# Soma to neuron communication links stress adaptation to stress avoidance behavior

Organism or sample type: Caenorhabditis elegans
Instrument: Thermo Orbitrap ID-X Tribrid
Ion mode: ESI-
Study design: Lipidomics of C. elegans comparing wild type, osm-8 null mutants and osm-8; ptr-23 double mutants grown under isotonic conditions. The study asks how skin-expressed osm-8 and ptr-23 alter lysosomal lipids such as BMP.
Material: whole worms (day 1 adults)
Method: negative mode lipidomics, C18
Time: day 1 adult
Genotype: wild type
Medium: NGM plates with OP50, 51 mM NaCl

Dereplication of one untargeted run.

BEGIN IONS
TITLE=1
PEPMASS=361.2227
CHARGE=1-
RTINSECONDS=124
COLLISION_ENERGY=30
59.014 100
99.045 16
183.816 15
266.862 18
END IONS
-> The ion is C18H33O7-.
Peaks:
  99.045 = C5H7O2-
  59.014 = C2H3O2-

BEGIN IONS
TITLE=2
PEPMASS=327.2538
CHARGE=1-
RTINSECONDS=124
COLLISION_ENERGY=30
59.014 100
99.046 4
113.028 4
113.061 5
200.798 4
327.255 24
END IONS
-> The ion is C19H35O4-.
Peaks:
  327.255 = C19H35O4- precursor
  113.061 = C6H9O2-
  59.014 = C2H3O2-

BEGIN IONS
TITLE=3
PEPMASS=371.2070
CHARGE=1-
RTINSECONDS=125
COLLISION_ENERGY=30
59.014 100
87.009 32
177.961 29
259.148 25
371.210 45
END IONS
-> The ion is C19H31O7-.
Peaks:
  371.210 = C19H31O7- precursor
  87.009 = C3H3O3-
  59.014 = C2H3O2-

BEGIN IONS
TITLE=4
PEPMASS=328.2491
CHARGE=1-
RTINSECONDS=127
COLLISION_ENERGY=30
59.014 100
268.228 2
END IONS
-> The ion is C18H34NO4-.
Peaks:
  59.014 = C2H3O2-

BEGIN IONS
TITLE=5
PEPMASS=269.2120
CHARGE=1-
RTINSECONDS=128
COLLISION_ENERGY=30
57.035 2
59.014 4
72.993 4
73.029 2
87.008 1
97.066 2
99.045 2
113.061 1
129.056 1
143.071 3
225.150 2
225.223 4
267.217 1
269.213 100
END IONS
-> Ion C16H29O3-, likely [M-H]- of C16H30O3; structure open.
Peaks:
  269.213 = C16H29O3- precursor
  225.223 = C15H29O-
  225.150 = C13H21O3-
  143.071 = C7H11O3-
  129.056 = C6H9O3-
  113.061 = C6H9O2-
  99.045 = C5H7O2-
  97.066 = C6H9O-
  87.008 = C3H3O3-
  73.029 = C3H5O2-
  72.993 = C2HO3-
  59.014 = C2H3O2-
  57.035 = C3H5O-

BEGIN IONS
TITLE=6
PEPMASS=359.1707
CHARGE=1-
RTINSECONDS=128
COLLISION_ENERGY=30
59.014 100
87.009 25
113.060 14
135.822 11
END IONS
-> The ion is C17H27O8-.
Peaks:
  113.060 = C6H9O2-
  87.009 = C3H3O3-
  59.014 = C2H3O2-

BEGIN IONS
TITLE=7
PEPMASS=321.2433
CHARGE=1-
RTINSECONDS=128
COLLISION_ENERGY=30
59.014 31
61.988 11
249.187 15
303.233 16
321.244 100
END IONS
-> The ion is C20H33O3-.
Peaks:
  321.244 = C20H33O3- precursor
  303.233 = C20H31O2-
  59.014 = C2H3O2-

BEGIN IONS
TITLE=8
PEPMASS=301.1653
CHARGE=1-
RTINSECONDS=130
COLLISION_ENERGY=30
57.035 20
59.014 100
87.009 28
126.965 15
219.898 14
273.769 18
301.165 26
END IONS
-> The ion is C15H25O6-.
Peaks:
  301.165 = C15H25O6- precursor
  87.009 = C3H3O3-
  59.014 = C2H3O2-
  57.035 = C3H5O-

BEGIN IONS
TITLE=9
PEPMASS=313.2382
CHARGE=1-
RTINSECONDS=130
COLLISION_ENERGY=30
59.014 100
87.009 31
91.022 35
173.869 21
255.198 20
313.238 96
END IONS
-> The ion is C18H33O4-.
Peaks:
  313.238 = C18H33O4- precursor
  87.009 = C3H3O3-
  59.014 = C2H3O2-

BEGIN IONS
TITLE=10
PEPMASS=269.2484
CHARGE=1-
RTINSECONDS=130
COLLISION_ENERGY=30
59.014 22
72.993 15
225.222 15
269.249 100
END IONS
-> The ion is C17H33O2-.
Peaks:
  269.249 = C17H33O2- precursor
  225.222 = C15H29O-
  59.014 = C2H3O2-

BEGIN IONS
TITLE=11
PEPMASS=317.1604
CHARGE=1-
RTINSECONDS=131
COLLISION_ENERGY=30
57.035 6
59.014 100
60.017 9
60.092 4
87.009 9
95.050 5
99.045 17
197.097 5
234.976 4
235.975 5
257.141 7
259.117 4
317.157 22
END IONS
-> The ion is C15H25O7-.
Peaks:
  317.157 = C15H25O7- precursor
  197.097 = C14H13O-
  99.045 = C5H7O2-
  95.050 = C6H7O-
  87.009 = C3H3O3-
  59.014 = C2H3O2-
  57.035 = C3H5O-

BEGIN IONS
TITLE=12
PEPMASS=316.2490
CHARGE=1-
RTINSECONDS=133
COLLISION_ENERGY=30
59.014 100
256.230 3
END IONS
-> Tentative composition C17H34NO4-.
Peaks:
  59.014 = C2H3O2-

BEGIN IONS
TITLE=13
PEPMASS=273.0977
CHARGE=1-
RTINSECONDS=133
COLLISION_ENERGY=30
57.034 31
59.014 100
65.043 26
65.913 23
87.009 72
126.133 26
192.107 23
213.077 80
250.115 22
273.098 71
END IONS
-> The ion is C12H17O7-.
Peaks:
  273.098 = C12H17O7- precursor
  213.077 = C10H13O5-
  87.009 = C3H3O3-
  59.014 = C2H3O2-
  57.034 = C3H5O-

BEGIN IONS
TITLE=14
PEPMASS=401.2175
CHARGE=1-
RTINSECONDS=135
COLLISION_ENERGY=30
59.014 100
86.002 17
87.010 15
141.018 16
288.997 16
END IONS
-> The ion is C20H33O8-.
Peaks:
  87.010 = C3H3O3-
  59.014 = C2H3O2-

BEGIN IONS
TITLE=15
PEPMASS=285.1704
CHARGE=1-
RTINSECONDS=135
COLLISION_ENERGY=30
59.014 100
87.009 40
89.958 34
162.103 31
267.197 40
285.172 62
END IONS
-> The ion is C15H25O5-.
Peaks:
  285.172 = C15H25O5- precursor
  87.009 = C3H3O3-
  59.014 = C2H3O2-

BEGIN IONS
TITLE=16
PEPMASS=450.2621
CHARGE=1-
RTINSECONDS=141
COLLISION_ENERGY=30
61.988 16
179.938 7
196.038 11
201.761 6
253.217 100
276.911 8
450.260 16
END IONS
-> [M-H]- of LPE 16:1, C21H42NO7P (rule-based lipid annotation). Double-bond position and branching are not determined.
Peaks:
  450.260 = C21H41NO7P- precursor
  253.217 = C16H29O2-
  196.038 = C5H11NO5P-

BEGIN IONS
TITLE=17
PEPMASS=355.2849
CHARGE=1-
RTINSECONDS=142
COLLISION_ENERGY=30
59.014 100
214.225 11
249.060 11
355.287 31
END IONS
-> The ion is C21H39O4-.
Peaks:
  355.287 = C21H39O4- precursor
  59.014 = C2H3O2-

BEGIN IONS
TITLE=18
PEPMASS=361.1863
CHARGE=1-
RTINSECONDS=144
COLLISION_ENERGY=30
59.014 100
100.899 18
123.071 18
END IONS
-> The ion is C17H29O8-.
Peaks:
  59.014 = C2H3O2-

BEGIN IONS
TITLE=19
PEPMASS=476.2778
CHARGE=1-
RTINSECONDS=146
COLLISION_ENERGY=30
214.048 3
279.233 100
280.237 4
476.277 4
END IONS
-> LPE 18:2, C23H44NO7P, [M-H]-; lysophosphatidylethanolamine by its class-specific fragments.
Peaks:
  476.277 = C23H43NO7P- precursor
  279.233 = C18H31O2-

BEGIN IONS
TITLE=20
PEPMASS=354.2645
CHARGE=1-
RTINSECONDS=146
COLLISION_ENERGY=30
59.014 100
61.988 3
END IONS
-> The ion is C20H36NO4-.
Peaks:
  59.014 = C2H3O2-
